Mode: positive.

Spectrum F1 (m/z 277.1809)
138.065:9 137.060:100[C8H9O2+] 125.060:7[C7H9O2+] 119.086:4[C9H11+] 111.045:5[C6H7O2+] 109.065:16[C7H9O+] 95.086:4[C7H11+] 81.071:10[C6H9+]
Annotation: Composition C17H25O3+; not identified further. Retention time: 336 s.

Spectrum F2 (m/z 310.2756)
292.264:11[C19H34NO+ loss of H2O] 277.185:7 203.180:10 165.093:7[C10H13O2+] 145.101:8[C11H13+] 137.061:100[C8H9O2+] 135.117:9[C10H15+] 119.087:6[C9H11+] 111.044:11[C6H7O2+] 109.065:13[C7H9O+] 107.085:6[C8H11+] 95.087:18[C7H11+] 93.069:6[C7H9+] 81.071:20[C6H9+]
Annotation: Composition C19H36NO2+; not identified further. Retention time: 338 s.

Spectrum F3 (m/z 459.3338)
459.332:100[precursor] 423.214:15 417.193:8 400.286:11[C25H38NO3+ loss of CH5N3] 176.120:7 175.119:33[C6H15N4O2+] 161.134:6[C12H17+] 159.119:6[C12H15+] 158.094:23[C6H12N3O2+] 145.102:6[C11H13+] 130.099:11[C5H12N3O+] 117.073:7 116.071:22[C5H10NO2+] 112.088:10[C5H10N3+]
Annotation: Likely formula C26H42N4O3 ([M+H]+, ion C26H43N4O3+). Likely class: Carboxylic acids and derivatives. Retention time: 339 s.

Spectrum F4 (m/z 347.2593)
329.250:11 179.143:100[C12H19O+] 171.119:13[C13H15+] 145.101:10[C11H13+] 133.103:9[C10H13+] 131.087:11[C10H11+] 129.070:10[C10H9+] 123.082:22 117.069:8 107.086:10[C8H11+] 107.052:11 105.071:15[C8H9+] 93.071:14[C7H9+] 91.055:10[C7H7+]
Annotation: Level 3: related to the [M+H]+ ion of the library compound, CC(C)C1=CC2=CCC3C(C)(C(=O)O)CCCC3(C)C2CC1=O, with +C2H6 (+30.0470 Da). Ion C22H35O3+, neutral C22H34O3. The link is tentative. Retention time: 344 s.

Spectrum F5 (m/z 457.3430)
457.344:49[precursor] 157.101:10[C12H13+] 147.114:42[C6H15N2O2+] 143.086:7[C11H11+] 132.090:8 131.085:12[C10H11+] 130.086:100[C6H12NO2+] 129.104:61 128.072:8[C6H10NO2+] 119.087:17[C9H11+] 107.086:10[C8H11+] 105.070:11[C8H9+] 91.055:16[C7H7+] 84.081:63[C5H10N+]
Annotation: [M+H]+ of C28H44N2O3. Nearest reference: FA 22:6 amide of lysine; the fit is partial. Double-bond position and branching are not determined. Retention time: 348 s.

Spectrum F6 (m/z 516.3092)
516.309:12[precursor] 496.308:8 185.077:6 184.074:100[C5H15NO4P+] 156.033:26 138.024:7 125.000:7[C2H6O4P+] 104.108:22[C5H14NO+]
Annotation: [M+H]+ of LPC 18:4, C26H46NO7P (rule-based lipid annotation). Retention time: 350 s.

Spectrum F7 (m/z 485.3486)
485.349:100[precursor] 468.318:6 426.304:7[C27H40NO3+ loss of CH5N3] 184.074:62[C7H10N3O3+] 175.120:31[C6H15N4O2+] 158.093:31[C6H12N3O2+] 133.100:6 125.000:13 116.072:16[C5H10NO2+] 115.087:6[C5H11N2O+] 114.103:6[C5H12N3+] 104.108:44[C5H14NO+] 91.056:8[C7H7+] 86.097:9[C5H12N+]
Annotation: C28H45N4O3+ fits the precursor and fragments; [M+H]+ of C28H44N4O3. Structure not assigned. Retention time: 352 s.

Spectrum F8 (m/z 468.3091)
468.308:11[precursor] 285.244:5[C17H33O3+] 185.077:7 184.074:100[C5H15NO4P+] 125.001:8[C2H6O4P+] 104.108:22[C5H14NO+] 86.097:6[C5H12N+]
Annotation: LPC 14:0, C22H46NO7P, [M+H]+; lysophosphatidylcholine by its class-specific fragments. Retention time: 354 s.

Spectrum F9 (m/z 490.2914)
490.290:11[precursor] 488.372:26 487.365:26 432.221:26 431.218:100[C19H37NaO7P+ loss of C3H9N] 285.243:32[C17H33O3+] 184.075:45 175.119:21 158.091:16 146.983:19[C2H5NaO4P+] 116.072:11 115.086:7 104.108:41[C5H14NO+] 86.097:12[C5H12N+]
Annotation: Level 3: C22H46NO7P | [M+Na]+ | LPC 14:0 or isomer. Retention time: 356 s.

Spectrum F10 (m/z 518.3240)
518.324:10[precursor] 402.347:30 401.342:100 257.227:8[C19H29+] 243.213:7[C18H27+] 215.180:18[C16H23+] 203.180:9[C15H23+] 201.164:12[C15H21+] 189.165:8[C14H21+] 184.075:83[C5H15NO4P+] 175.148:7[C13H19+] 161.133:8[C12H17+] 149.132:7[C11H17+] 104.107:16[C5H14NO+]
Annotation: Lipid: LPC 18:3 (C26H48NO7P, [M+H]+). Retention time: 361 s.

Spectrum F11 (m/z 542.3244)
542.324:12[precursor] 524.312:4 460.349:4 459.345:11 441.334:8 185.078:7 184.074:100[C5H15NO4P+] 125.000:6[C2H6O4P+] 104.107:23[C5H14NO+] 86.097:5[C5H12N+]
Annotation: lysophosphatidylcholine; LPC 20:5; C28H48NO7P; [M+H]+. Retention time: 362 s.

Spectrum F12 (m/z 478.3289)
478.331:25[precursor] 418.241:11 417.240:44 401.344:9 215.180:5[C16H23+] 184.074:100[C5H15NO4P+] 125.001:24[C2H6O4P+] 104.108:78[C5H14NO+] 86.097:16[C5H12N+]
Annotation: Composition C24H49NO6P+; not identified further. Likely class: Glycerophospholipids. Retention time: 367 s.

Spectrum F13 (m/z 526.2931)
481.234:20[C25H38O7P+ loss of C2H7N] 386.279:31 385.275:100[C25H37O3+] 354.280:19 171.118:8[C13H15+] 157.103:8[C12H13+] 145.103:15[C11H13+] 133.102:12[C10H13+] 131.086:15[C10H11+] 119.086:15[C9H11+] 105.071:13[C8H9+] 95.087:8[C7H11+] 93.070:13[C7H9+] 91.055:19[C7H7+]
Annotation: Fragments are those of a lysophosphatidylethanolamine. Mass fits LPE 22:6, C27H44NO7P, as [M+H]+. Retention time: 374 s.

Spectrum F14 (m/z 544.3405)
544.340:15[precursor] 526.330:4[C28H49NO6P+ loss of H2O] 185.078:6 184.075:100[C5H15NO4P+] 125.001:6[C2H6O4P+] 104.108:22[C5H14NO+] 86.098:4[C5H12N+]
Annotation: Fragments are those of a lysophosphatidylcholine. Mass fits LPC 20:4, C28H50NO7P, as [M+H]+. Retention time: 377 s.

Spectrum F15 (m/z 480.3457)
480.345:41[precursor] 185.078:5 184.074:88[C5H15NO4P+] 166.064:4[C5H13NO3P+] 125.001:33[C2H6O4P+] 105.111:6 104.108:100[C5H14NO+] 86.097:17[C5H12N+]
Annotation: Composition C24H51NO6P+; not identified further. Likely class: Glycerophospholipids. Retention time: 383 s.

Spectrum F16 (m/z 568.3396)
568.339:6[precursor] 385.274:21 185.077:5 184.074:100[C5H15NO4P+] 173.022:8[C3H10O6P+] 145.102:4[C11H13+] 131.087:4[C10H11+] 125.000:7[C2H6O4P+] 104.108:17[C5H14NO+] 98.984:5[H4O4P+] 88.040:5[C3H6NO2+]
Annotation: Level 3: LPC 22:6 | C30H50NO7P | [M+H]+. Double-bond position and branching are not determined. Retention time: 384 s.

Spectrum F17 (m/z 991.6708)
991.670:16[precursor] 498.346:4 497.344:26 496.340:100 478.329:5 184.074:22[C5H15NO4P+] 104.108:12[C5H14NO+]
Annotation: Composition C48H101N2O14P2+; not identified further. Likely class: Glycerophospholipids. Retention time: 387 s.

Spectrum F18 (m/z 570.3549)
570.357:14[precursor] 387.291:7[C25H39O3+] 386.279:4 385.275:14 185.078:7 184.074:100[C5H15NO4P+] 173.021:5[C3H10O6P+] 125.000:5[C2H6O4P+] 104.108:24[C5H14NO+] 98.985:5[H4O4P+]
Annotation: Fragments are those of a lysophosphatidylcholine. Mass fits LPC 22:5, C30H52NO7P, as [M+H]+. Retention time: 387 s.

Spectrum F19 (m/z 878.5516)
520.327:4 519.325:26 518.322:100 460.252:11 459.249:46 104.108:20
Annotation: No confident match or formula. Retention time: 388 s.

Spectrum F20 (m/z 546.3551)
546.356:13[precursor] 528.348:4[C28H51NO6P+ loss of H2O] 185.077:5 184.074:100[C5H15NO4P+] 125.000:4[C2H6O4P+] 104.108:21[C5H14NO+]
Annotation: Level 3: LPC 20:3 | C28H52NO7P | [M+H]+. The chain is known only by its carbons and double bonds. Retention time: 389 s.

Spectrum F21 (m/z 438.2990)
438.297:8[precursor] 420.287:5[C21H43NO5P+ loss of H2O] 364.262:7[C18H39NO4P+ loss of C3H6O2] 285.300:5 284.295:25[C18H38NO+] 267.289:23 266.285:100[C18H36N+] 155.011:7[C3H8O5P+]
Annotation: C21H44NO6P, seen as [M+H]+: LPE O-16:1. Class: ether lysophosphatidylethanolamine. Retention time: 393 s.

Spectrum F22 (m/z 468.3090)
329.296:5 328.295:30 327.291:100[C20H39O3+] 297.298:4 296.296:23[C19H38NO+] 184.074:5[C5H15NO4P+] 168.079:6[C5H15NO3P+] 155.011:5[C3H8O5P+] 104.108:4[C5H14NO+]
Annotation: Composition C22H47NO7P+; not identified further. Likely class: Glycerophospholipids. Retention time: 400 s.

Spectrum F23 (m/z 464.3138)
464.312:11[precursor] 446.305:6[C23H45NO5P+ loss of H2O] 390.278:7[C20H41NO4P+ loss of C3H6O2] 327.290:12[C20H39O3+] 311.315:8 310.312:32[C20H40NO+] 293.304:27 292.301:100[C20H38N+] 168.079:4[C5H15NO3P+] 155.012:7[C3H8O5P+]
Annotation: Likely formula C23H46NO6P ([M+H]+, ion C23H47NO6P+). Likely class: Glycerophospholipids. Retention time: 403 s.
Candidates for C23H46NO6P [M+H]+, with the chance of each: CCCCCC=CCC=CCCCCCCCCNCCOP(=O)(O)OCC(O)CO (in silico): 14% | not listed: 86%

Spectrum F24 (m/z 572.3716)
572.372:18[precursor] 185.078:6 184.074:100[C5H15NO4P+] 125.001:4[C2H6O4P+] 104.108:26[C5H14NO+] 86.097:5[C5H12N+]
Annotation: Level 3: LPC 22:4 | C30H54NO7P | [M+H]+. Retention time: 403 s.

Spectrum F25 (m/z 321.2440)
321.242:100[precursor] 319.222:11 303.234:19[C20H31O2+ loss of H2O] 261.222:11[C18H29O+ loss of C2H4O2] 151.112:64[C10H15O+] 149.099:19 137.097:18[C9H13O+] 136.085:8 135.083:42 123.084:8 121.102:10[C9H13+] 109.103:14[C8H13+] 109.065:16[C7H9O+] 105.070:8[C8H9+]
Annotation: Composition C20H33O3+; not identified further. Retention time: 407 s.
Candidates for C20H32O3 [M+H]+, with the chance of each: 12,15-Epoxy-13,14-dimethyloctadeca-12,14,16-trienoic acid, CC=Cc1oc(CCCCCCCCCCC(=O)O)c(C)c1C: 26% | 6-Oxocativic acid, CC1=CC(=O)C2C(C)(C)CCCC2(C)C1CCC(C)CC(=O)O: 7% | not listed: 67%

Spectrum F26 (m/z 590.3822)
590.382:27[precursor] 185.077:6 184.074:100[C5H15NO4P+] 104.108:25[C5H14NO+] 86.098:4[C5H12N+]
Annotation: Likely formula C30H56NO8P ([M+H]+, ion C30H57NO8P+). Likely class: Glycerophospholipids. Retention time: 412 s.
Candidates for C30H56NO8P [M+H]+, with the chance of each: CCCCCc1oc(CCCCCCCCCCC(=O)OCC(O)COP(=O)([O-])OCC[N+](C)(C)C)c(C)c1C (in silico): 13% | CCCCCc1oc(CCCCCCCCCCC(=O)OC(CO)COP(=O)([O-])OCC[N+](C)(C)C)c(C)c1C (in silico): 7% | not listed: 80%

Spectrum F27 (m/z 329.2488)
329.246:54[precursor] 173.132:60 161.133:41[C12H17+] 159.118:76[C12H15+] 157.103:26[C12H13+] 145.102:85[C11H13+] 143.086:29[C11H11+] 133.101:61[C10H13+] 131.086:100[C10H11+] 119.086:40[C9H11+] 117.071:53[C9H9+] 105.070:63[C8H9+] 93.071:36[C7H9+] 91.055:60[C7H7+]
Annotation: C22H32O2, [M+H]+: FA 22:6 or an isomer (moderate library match). Retention time: 416 s.

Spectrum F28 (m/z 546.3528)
546.353:14[precursor] 489.287:5 488.283:26 487.279:100[C23H45NaO7P+ loss of C3H9N] 342.309:5 341.306:23[C21H41O3+] 208.000:13 184.074:5 146.983:19[C2H5NaO4P+] 104.108:29[C5H14NO+] 86.098:4[C5H12N+]
Annotation: C26H54NO7P, seen as [M+Na]+: LPC 18:0. Retention time: 425 s.

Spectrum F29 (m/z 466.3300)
466.330:8[precursor] 448.319:5[C23H47NO5P+ loss of H2O] 392.293:6[C20H43NO4P+ loss of C3H6O2] 313.331:6 312.327:25[C20H42NO+] 295.320:25 294.317:100[C20H40N+] 155.012:6[C3H8O5P+]
Annotation: Likely formula C23H48NO6P ([M+H]+, ion C23H49NO6P+). Likely class: Glycerophospholipids. Retention time: 431 s.
Candidates for C23H48NO6P [M+H]+, with the chance of each: CCCCCCCCC=CCCCCCCCCNCCOP(=O)(O)OCC(O)CO (in silico): 9% | not listed: 91%

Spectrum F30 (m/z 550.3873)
550.386:16[precursor] 488.284:4 461.264:6 341.305:7[C21H41O3+] 207.999:7 185.078:5 184.074:100[C5H15NO4P+] 104.108:22[C5H14NO+] 86.098:4[C5H12N+]
Annotation: Lipid: LPC 20:1 (C28H56NO7P, [M+H]+). Retention time: 433 s.

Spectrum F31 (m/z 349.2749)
349.275:21[precursor] 293.213:4[C18H29O3+ loss of C4H8] 180.147:14 179.144:100[C12H19O+] 123.081:11[C8H11O+] 109.065:5[C7H9O+]
Annotation: Composition C22H37O3+; not identified further. Retention time: 434 s.

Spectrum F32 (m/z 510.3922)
510.392:50[precursor] 508.376:14 240.100:5 184.074:81[C5H15NO4P+] 125.000:24[C2H6O4P+] 105.111:6 104.108:100[C5H14NO+] 86.097:12[C5H12N+]
Annotation: Lipid LPC O-18:0 (C26H56NO6P, [M+H]+), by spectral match. The spectrum gives chain length, not branching or attachment site. Retention time: 439 s.

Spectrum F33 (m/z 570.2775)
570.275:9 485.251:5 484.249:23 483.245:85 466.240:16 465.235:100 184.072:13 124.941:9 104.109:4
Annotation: Unassigned. Retention time: 445 s.

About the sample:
Sample origin: Kyphosus
Instrument: maXis
Method: polar C18, ESI positive, DDA, maXis HD
Gut section: pyloric caeca
Extract: 50% MeOH/H2O
Material: gut digesta
Title: Fishgut Samples from Kona June 2019
